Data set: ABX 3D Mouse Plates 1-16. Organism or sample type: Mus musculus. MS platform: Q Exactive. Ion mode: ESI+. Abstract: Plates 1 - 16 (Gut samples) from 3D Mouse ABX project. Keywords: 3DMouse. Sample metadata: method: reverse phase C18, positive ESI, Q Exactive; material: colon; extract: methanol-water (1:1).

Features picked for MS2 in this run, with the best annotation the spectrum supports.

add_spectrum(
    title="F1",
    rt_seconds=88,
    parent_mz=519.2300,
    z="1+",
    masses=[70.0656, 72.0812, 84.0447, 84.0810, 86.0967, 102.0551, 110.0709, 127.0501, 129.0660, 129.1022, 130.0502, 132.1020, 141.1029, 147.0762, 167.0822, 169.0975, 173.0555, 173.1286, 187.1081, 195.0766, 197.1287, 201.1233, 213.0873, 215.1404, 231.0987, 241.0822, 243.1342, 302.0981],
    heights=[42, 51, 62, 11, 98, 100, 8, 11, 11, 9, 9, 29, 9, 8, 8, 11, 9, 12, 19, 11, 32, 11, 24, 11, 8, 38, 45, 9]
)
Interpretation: Ion C21H35N4O11+, likely [M+H]+ of C21H34N4O11; structure open.
Chance of each structure for C21H34N4O11 [M+H]+: CC(C)CC(NC(=O)C(CCC(=O)O)NC(=O)C(CCC(=O)O)NC(=O)C(N)CCC(=O)O)C(=O)O (in silico): 9% | CCC(C)C(NC(=O)C(CCC(=O)O)NC(=O)C(CCC(=O)O)NC(=O)C(N)CCC(=O)O)C(=O)O (in silico): 6% | something else: 85%
Peak formulas, by exact mass: 302.0981 C11H16N3O7+ | 243.1342 C11H19N2O4+ | 241.0822 C10H13N2O5+ | 231.0987 C9H15N2O5+ | 215.1404 C10H19N2O3+ | 213.0873 C9H13N2O4+ | 201.1233 C9H17N2O3+ | 197.1287 C10H17N2O2+ | 195.0766 C9H11N2O3+ | 187.1081 C8H15N2O3+ | 173.1286 C8H17N2O2+ | 173.0555 C6H9N2O4+ | 169.0975 C8H13N2O2+ | 167.0822 C8H11N2O2+ | 147.0762 C5H11N2O3+ | 141.1029 C7H13N2O+ | 132.1020 C6H14NO2+ | 130.0502 C5H8NO3+ | 129.0660 C5H9N2O2+ | 127.0501 C5H7N2O2+ | 110.0709 C5H8N3+ | 102.0551 C4H8NO2+ | 86.0967 C5H12N+ | 84.0810 C5H10N+ | 84.0447 C4H6NO+ | 72.0812 C4H10N+ | 70.0656 C4H8N+

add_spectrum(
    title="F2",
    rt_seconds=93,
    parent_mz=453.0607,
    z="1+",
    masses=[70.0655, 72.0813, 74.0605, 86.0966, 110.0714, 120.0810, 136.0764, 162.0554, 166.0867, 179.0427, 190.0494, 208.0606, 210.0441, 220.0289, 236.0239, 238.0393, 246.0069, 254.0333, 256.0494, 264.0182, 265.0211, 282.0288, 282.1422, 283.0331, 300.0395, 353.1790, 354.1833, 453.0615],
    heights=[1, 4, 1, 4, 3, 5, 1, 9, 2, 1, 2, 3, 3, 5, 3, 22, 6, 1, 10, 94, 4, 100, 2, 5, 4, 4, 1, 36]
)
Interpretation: Unassigned.

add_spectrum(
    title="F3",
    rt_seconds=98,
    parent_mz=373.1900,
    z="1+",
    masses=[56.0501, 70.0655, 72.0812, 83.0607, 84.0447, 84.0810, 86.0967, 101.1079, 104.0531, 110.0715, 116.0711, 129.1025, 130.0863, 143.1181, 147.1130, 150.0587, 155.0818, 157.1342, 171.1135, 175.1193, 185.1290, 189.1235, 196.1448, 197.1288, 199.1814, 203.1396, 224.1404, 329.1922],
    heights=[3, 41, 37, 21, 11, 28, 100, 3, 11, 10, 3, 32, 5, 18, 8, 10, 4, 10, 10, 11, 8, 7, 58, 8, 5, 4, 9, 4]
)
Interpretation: The ion is C16H29N4O4S+. This ion alone may not settle the call.
Peak formulas, by exact mass: 224.1404 C11H18N3O2+ | 203.1396 C9H19N2O3+ | 199.1814 C11H23N2O+ | 197.1288 C10H17N2O2+ | 196.1448 C10H18N3O+ | 189.1235 C8H17N2O3+ | 185.1290 C9H17N2O2+ | 175.1193 C6H15N4O2+ | 171.1135 C8H15N2O2+ | 157.1342 C8H17N2O+ | 155.0818 C7H11N2O2+ | 150.0587 C5H12NO2S+ | 147.1130 C6H15N2O2+ | 143.1181 C7H15N2O+ | 130.0863 C6H12NO2+ | 110.0715 C5H8N3+ | 104.0531 C4H10NS+ | 86.0967 C5H12N+ | 84.0810 C5H10N+ | 84.0447 C4H6NO+ | 83.0607 C4H7N2+ | 72.0812 C4H10N+ | 70.0655 C4H8N+

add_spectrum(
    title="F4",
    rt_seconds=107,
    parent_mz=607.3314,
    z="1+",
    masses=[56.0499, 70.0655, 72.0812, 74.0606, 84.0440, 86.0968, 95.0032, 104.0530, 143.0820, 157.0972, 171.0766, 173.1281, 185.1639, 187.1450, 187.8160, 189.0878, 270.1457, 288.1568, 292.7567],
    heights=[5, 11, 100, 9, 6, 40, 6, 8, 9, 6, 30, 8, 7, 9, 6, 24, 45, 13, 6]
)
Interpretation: The ion is C25H47N6O11+.
Peak formulas, by exact mass: 288.1568 C12H22N3O5+ | 270.1457 C12H20N3O4+ | 187.1450 C9H19N2O2+ | 173.1281 C8H17N2O2+ | 171.0766 C7H11N2O3+ | 157.0972 C7H13N2O2+ | 143.0820 C6H11N2O2+ | 86.0968 C5H12N+ | 84.0440 C4H6NO+ | 74.0606 C3H8NO+ | 72.0812 C4H10N+ | 70.0655 C4H8N+ | 56.0499 C3H6N+

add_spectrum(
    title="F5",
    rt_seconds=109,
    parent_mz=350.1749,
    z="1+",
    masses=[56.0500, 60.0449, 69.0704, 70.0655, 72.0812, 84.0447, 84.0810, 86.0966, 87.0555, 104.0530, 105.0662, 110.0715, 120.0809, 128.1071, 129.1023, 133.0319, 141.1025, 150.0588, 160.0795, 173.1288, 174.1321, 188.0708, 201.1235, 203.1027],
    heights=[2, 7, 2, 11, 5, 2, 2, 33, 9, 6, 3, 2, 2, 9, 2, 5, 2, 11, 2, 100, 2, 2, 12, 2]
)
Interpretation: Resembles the [M+H]+ spectrum of Leu-met (CSCCC(NC(=O)C(N)CC(C)C)C(=O)O, m/z 263.1424); the precursor differs by +C3H5NO2. (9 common, 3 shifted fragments) So [M+H]+ of C14H27N3O5S. The link is tentative.
Peak formulas, by exact mass: 203.1027 C8H15N2O4+ | 173.1288 C8H17N2O2+ | 150.0588 C5H12NO2S+ | 133.0319 C5H9O2S+ | 120.0809 C8H10N+ | 110.0715 C5H8N3+ | 104.0530 C4H10NS+ | 86.0966 C5H12N+ | 84.0810 C5H10N+ | 84.0447 C4H6NO+ | 72.0812 C4H10N+ | 70.0655 C4H8N+ | 69.0704 C5H9+ | 56.0500 C3H6N+

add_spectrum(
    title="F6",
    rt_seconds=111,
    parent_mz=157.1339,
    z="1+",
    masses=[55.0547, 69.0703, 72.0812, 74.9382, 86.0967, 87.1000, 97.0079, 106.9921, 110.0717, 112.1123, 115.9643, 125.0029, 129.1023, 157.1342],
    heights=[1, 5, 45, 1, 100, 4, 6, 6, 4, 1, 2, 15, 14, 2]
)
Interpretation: The ion is C8H17N2O+.
Peak formulas, by exact mass: 157.1342 C8H17N2O+ (precursor) | 86.0967 C5H12N+ loss of C3H5NO | 72.0812 C4H10N+ loss of C4H7NO | 69.0703 C5H9+ loss of C3H8N2O

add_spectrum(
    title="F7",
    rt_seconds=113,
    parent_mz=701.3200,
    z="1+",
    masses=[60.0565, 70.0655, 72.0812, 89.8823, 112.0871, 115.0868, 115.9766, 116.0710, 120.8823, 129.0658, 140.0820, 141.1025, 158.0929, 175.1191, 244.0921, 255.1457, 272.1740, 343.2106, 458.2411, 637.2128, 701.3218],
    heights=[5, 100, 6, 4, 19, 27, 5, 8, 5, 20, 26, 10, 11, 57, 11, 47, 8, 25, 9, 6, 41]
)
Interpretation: Ion C27H45N10O12+, likely [M+H]+ of C27H44N10O12; structure open.
Chance of each structure for C27H44N10O12 [M+H]+: CC(N)C(=O)NCC(=O)NC(CC(=O)O)C(=O)NC(CC(=O)O)C(=O)NC(C)C(=O)N1CCCC1C(=O)NC(CCCN=C(N)N)C(=O)O: 18% | something else: 82%
Peak formulas, by exact mass: 701.3218 C27H45N10O12+ (precursor) | 255.1457 C11H19N4O3+ | 175.1191 C6H15N4O2+ | 158.0929 C6H12N3O2+ | 141.1025 C7H13N2O+ | 140.0820 C6H10N3O+ | 129.0658 C5H9N2O2+ | 116.0710 C5H10NO2+ | 115.0868 C5H11N2O+ | 112.0871 C5H10N3+ | 72.0812 C4H10N+ | 70.0655 C4H8N+

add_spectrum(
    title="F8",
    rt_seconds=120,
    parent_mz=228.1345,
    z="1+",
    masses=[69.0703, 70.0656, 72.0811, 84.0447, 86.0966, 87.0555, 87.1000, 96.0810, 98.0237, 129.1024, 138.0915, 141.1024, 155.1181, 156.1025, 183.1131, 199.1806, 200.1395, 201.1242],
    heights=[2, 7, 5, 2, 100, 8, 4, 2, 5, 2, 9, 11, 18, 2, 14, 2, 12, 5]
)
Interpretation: Ion formula probably C10H18N3O3+. May be an in-source fragment.
Peak formulas, by exact mass: 201.1242 C9H17N2O3+ loss of HCN | 200.1395 C9H18N3O2+ loss of CO | 183.1131 C9H15N2O2+ loss of CH3NO | 155.1181 C8H15N2O+ loss of C2H3NO2 | 141.1024 C7H13N2O+ loss of C3H5NO2 | 138.0915 C8H12NO+ loss of C2H6N2O2 | 98.0237 C4H4NO2+ | 87.0555 C3H7N2O+ | 86.0966 C5H12N+ | 72.0811 C4H10N+ | 70.0656 C4H8N+

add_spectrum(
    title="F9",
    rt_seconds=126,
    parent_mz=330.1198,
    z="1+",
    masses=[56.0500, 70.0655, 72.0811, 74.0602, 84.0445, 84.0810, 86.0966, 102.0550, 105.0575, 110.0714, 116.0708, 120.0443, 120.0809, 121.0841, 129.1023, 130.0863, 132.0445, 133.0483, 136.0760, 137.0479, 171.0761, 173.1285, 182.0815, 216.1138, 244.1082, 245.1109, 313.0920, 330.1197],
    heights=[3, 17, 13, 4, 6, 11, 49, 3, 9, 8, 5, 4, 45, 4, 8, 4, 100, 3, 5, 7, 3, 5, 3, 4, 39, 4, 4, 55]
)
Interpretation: Formula only (level 4): C15H15N5O4, [M+H]+.
Peak formulas, by exact mass: 330.1197 C15H16N5O4+ (precursor) | 244.1082 C13H14N3O2+ loss of C2H2N2O2 | 136.0760 C8H10NO+ | 132.0445 C8H6NO+ | 120.0809 C8H10N+ | 120.0443 C7H6NO+ | 116.0708 C5H10NO2+ | 110.0714 C5H8N3+ | 84.0810 C5H10N+ | 84.0445 C4H6NO+ | 72.0811 C4H10N+ | 70.0655 C4H8N+

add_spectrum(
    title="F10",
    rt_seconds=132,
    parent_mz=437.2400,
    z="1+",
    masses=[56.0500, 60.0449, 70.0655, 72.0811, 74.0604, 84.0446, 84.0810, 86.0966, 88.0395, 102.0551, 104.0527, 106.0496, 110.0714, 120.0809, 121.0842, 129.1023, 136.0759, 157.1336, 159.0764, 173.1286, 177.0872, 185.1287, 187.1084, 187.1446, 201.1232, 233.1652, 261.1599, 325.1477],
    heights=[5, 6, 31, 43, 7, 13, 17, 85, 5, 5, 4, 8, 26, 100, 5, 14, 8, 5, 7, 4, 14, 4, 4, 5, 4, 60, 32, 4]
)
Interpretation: Ion C21H33N4O6+, likely [M+H]+ of C21H32N4O6; structure open. Class: Polypeptides.
Chance of each structure for C21H32N4O6 [M+H]+: CC(C)CC(NC(=O)C(N)Cc1ccccc1)C(=O)NC(C)C(=O)NC(CO)C(=O)O (in silico): 13% | CCC(C)C(NC(=O)C(N)Cc1ccccc1)C(=O)NC(C)C(=O)NC(CO)C(=O)O (in silico): 4% | something else: 83%
Peak formulas, by exact mass: 261.1599 C15H21N2O2+ | 233.1652 C14H21N2O+ | 187.1446 C9H19N2O2+ | 185.1287 C9H17N2O2+ | 177.0872 C6H13N2O4+ | 173.1286 C8H17N2O2+ | 159.0764 C6H11N2O3+ | 157.1336 C8H17N2O+ | 136.0759 C8H10NO+ | 120.0809 C8H10N+ | 110.0714 C5H8N3+ | 106.0496 C3H8NO3+ | 102.0551 C4H8NO2+ | 88.0395 C3H6NO2+ | 86.0966 C5H12N+ | 84.0810 C5H10N+ | 84.0446 C4H6NO+ | 74.0604 C3H8NO+ | 72.0811 C4H10N+ | 70.0655 C4H8N+ | 60.0449 C2H6NO+ | 56.0500 C3H6N+

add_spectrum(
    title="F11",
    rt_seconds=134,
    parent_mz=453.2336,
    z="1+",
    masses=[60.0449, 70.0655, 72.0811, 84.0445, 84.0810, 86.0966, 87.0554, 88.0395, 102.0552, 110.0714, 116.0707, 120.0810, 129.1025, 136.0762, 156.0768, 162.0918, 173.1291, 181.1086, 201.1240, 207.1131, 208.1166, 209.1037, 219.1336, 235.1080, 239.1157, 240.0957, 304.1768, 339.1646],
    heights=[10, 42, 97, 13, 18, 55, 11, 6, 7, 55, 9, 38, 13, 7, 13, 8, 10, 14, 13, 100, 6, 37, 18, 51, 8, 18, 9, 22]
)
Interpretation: Ion C21H33N4O7+, likely [M+H]+ of C21H32N4O7; structure open.
Chance of each structure for C21H32N4O7 [M+H]+: CC(C)C(NC(=O)C(Cc1ccccc1)NC(=O)C(N)CO)C(=O)NC(C(=O)O)C(C)O (in silico): 17% | something else: 83%
Peak formulas, by exact mass: 304.1768 C14H26NO6+ | 235.1080 C12H15N2O3+ | 219.1336 C9H19N2O4+ | 209.1037 C9H13N4O2+ | 207.1131 C11H15N2O2+ | 201.1240 C9H17N2O3+ | 181.1086 C8H13N4O+ | 173.1291 C8H17N2O2+ | 162.0918 C10H12NO+ | 156.0768 C6H10N3O2+ | 136.0762 C8H10NO+ | 120.0810 C8H10N+ | 116.0707 C5H10NO2+ | 110.0714 C5H8N3+ | 102.0552 C4H8NO2+ | 88.0395 C3H6NO2+ | 87.0554 C3H7N2O+ | 86.0966 C5H12N+ | 84.0810 C5H10N+ | 84.0445 C4H6NO+ | 72.0811 C4H10N+ | 70.0655 C4H8N+ | 60.0449 C2H6NO+

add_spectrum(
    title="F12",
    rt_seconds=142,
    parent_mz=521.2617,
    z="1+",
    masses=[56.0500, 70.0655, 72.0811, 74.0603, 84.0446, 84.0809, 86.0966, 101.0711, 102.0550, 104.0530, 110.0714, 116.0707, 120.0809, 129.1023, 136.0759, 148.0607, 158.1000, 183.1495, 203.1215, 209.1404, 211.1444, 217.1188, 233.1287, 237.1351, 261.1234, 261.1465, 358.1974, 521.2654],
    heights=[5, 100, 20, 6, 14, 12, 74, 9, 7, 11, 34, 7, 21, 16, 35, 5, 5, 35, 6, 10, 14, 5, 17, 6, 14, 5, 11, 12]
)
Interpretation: Ion C25H37N4O8+, likely [M+H]+ of C25H36N4O8; structure open. Class: Polypeptides.
Chance of each structure for C25H36N4O8 [M+H]+: CCC(C)C(NC(=O)C1CCCN1C(=O)C(N)Cc1ccc(O)cc1)C(=O)NC(CCC(=O)O)C(=O)O (in silico): 15% | CC(C)CC(NC(=O)C1CCCN1C(=O)C(N)Cc1ccc(O)cc1)C(=O)NC(CCC(=O)O)C(=O)O (in silico): 5% | something else: 80%
Peak formulas, by exact mass: 521.2654 C25H37N4O8+ (precursor) | 358.1974 C16H28N3O6+ | 261.1234 C14H17N2O3+ | 237.1351 C11H17N4O2+ | 233.1287 C13H17N2O2+ | 217.1188 C9H17N2O4+ | 211.1444 C11H19N2O2+ | 209.1404 C10H17N4O+ | 183.1495 C10H19N2O+ | 148.0607 C5H10NO4+ | 136.0759 C8H10NO+ | 120.0809 C8H10N+ | 116.0707 C5H10NO2+ | 110.0714 C5H8N3+ | 102.0550 C4H8NO2+ | 101.0711 C4H9N2O+ | 86.0966 C5H12N+ | 84.0809 C5H10N+ | 84.0446 C4H6NO+ | 74.0603 C3H8NO+ | 72.0811 C4H10N+ | 70.0655 C4H8N+ | 56.0500 C3H6N+
